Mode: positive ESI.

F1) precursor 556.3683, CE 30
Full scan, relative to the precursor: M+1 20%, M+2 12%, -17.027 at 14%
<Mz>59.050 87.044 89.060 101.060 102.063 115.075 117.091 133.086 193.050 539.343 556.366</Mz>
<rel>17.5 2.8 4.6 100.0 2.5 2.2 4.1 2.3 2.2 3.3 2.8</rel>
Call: C26H54NO11+; most likely C26H50O11 as [M+NH4]+. No structure assigned. tR 12.8 min.
Fragment ions: 556.366 precursor; 117.091 C6H13O2+; 101.060 C5H9O2+; 89.060 C4H9O2+; 59.050 C3H7O+

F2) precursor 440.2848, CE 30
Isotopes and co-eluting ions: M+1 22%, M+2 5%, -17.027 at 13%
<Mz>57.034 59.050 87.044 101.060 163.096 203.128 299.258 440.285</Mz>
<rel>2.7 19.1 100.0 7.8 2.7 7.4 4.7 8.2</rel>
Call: C20H42NO9+ fits the precursor and fragments; [M+NH4]+ of C20H38O9. Structure not assigned. tR 12.8 min.
Fragment ions: 440.285 precursor; 299.258 C18H35O3+; 203.128 C10H19O4+; 101.060 C5H9O2+; 87.044 C4H7O2+; 59.050 C3H7O+

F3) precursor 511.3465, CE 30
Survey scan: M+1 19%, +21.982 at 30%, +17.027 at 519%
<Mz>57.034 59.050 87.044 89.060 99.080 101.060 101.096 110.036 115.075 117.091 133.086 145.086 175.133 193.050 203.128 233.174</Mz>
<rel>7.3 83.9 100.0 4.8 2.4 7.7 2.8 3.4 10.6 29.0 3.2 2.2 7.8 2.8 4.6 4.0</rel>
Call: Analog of PPG (9) (CC(O)COC(C)COC(C)COC(C)COC(C)COC(C)COC(C)COC(C)COC(C)CO); mass difference -30.0470, -C2H6. Likely C25H50O10, observed as [M+H]+. The link is tentative. tR 12.8 min.
Fragment ions: 233.174 C12H25O4+; 203.128 C10H19O4+; 175.133 C9H19O3+; 145.086 C7H13O3+; 117.091 C6H13O2+; 115.075 C6H11O2+; 101.096 C6H13O+; 99.080 C6H11O+; 87.044 C4H7O2+; 59.050 C3H7O+; 57.034 C3H5O+

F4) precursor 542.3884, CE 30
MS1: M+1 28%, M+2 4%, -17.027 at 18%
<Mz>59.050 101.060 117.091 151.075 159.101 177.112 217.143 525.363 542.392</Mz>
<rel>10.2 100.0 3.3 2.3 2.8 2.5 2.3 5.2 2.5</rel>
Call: C26H56NO10+; most likely C26H52O10 as [M+NH4]+. No structure assigned. Likely class: Carboxylic acids and derivatives. tR 12.8 min.
Fragment ions: 542.392 precursor; 525.363 C26H53O10+ (loss of NH3); 101.060 C5H9O2+; 59.050 C3H7O+
Possible structures for C26H52O10 [M+NH4]+ (probability): CC(=O)OCC(C)OCC(C)OCC(C)OCC(C)OCC(C)OCC(C)OCC(C)OCC(C)O (in silico) (0.15); CC(=O)OCCCOCCCOCCCOCCCOCCCOCCCOCCCOCCCO (0.09); CC(=O)OC(C)COC(C)COC(C)COC(C)COC(C)COC(C)COC(C)COC(C)CO (in silico) (0.03); something else (0.73)

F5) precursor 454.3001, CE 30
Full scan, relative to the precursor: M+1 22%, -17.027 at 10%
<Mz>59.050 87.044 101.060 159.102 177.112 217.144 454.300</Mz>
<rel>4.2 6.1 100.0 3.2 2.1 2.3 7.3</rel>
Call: Ion C21H44NO9+; neutral C21H40O9, RDBE 2; structure open. tR 12.9 min.
Fragment ions: 454.300 precursor; 101.060 C5H9O2+; 87.044 C4H7O2+; 59.050 C3H7O+

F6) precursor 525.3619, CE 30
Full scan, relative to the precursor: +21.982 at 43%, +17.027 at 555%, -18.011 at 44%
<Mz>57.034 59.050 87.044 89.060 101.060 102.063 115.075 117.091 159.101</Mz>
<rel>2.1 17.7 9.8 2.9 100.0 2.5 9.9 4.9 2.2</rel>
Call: The ion is C26H53O10+. Likely class: Carboxylic acids and derivatives. tR 12.9 min.
Fragment ions: 117.091 C6H13O2+; 115.075 C6H11O2+; 101.060 C5H9O2+; 87.044 C4H7O2+; 59.050 C3H7O+
Possible structures for C26H52O10 [M+H]+ (probability): CC(=O)OCCCOCCCOCCCOCCCOCCCOCCCOCCCOCCCO (0.14); something else (0.86)

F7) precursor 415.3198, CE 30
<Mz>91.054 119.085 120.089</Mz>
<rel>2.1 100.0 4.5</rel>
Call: The ion is C27H43O3+. tR 12.9 min.
Fragment ions: 119.085 C9H11+
Possible structures (probability): 3beta-HYDROXYISOALLOSPIROST-9(11)-ENE, CC1CCC2(OC1)OC1CC3C4CCC5CC(O)CCC5(C)C4=CCC3(C)C1C2C as [M+H]+ (0.15); Delta4-dafachronate, CC(CCCC(C)C1CCC2C3CCC4=CC(=O)CCC4(C)C3CCC12C)C(=O)O as [M+H]+ (0.04); CCC1C(O)C2C(CC(O)C3(C)C(C(C)CC(C)C(=O)O)CCC23)C2(C)CCC(O)CC12 as [M+H-2H2O]+ (0.03); something else (0.78)

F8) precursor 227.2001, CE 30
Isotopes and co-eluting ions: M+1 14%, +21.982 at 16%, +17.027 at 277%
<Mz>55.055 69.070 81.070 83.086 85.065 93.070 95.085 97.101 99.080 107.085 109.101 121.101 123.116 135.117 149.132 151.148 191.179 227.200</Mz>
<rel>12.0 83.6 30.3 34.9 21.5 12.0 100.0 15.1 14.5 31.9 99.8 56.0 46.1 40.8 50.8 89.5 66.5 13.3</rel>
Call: C14H27O2+; most likely C14H26O2 as [M+H]+. No structure assigned. tR 12.9 min.
Fragment ions: 227.200 precursor; 191.179 C14H23+ (loss of 2 H2O); 151.148 C11H19+ (loss of C3H8O2); 149.132 C11H17+ (loss of C3H10O2); 123.116 C9H15+; 121.101 C9H13+; 109.101 C8H13+; 107.085 C8H11+; 99.080 C6H11O+; 97.101 C7H13+; 95.085 C7H11+; 93.070 C7H9+; 85.065 C5H9O+; 83.086 C6H11+; 81.070 C6H9+; 69.070 C5H9+; 55.055 C4H7+

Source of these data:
Instrument: Thermo Scientific Q Exactive Plus
Accession: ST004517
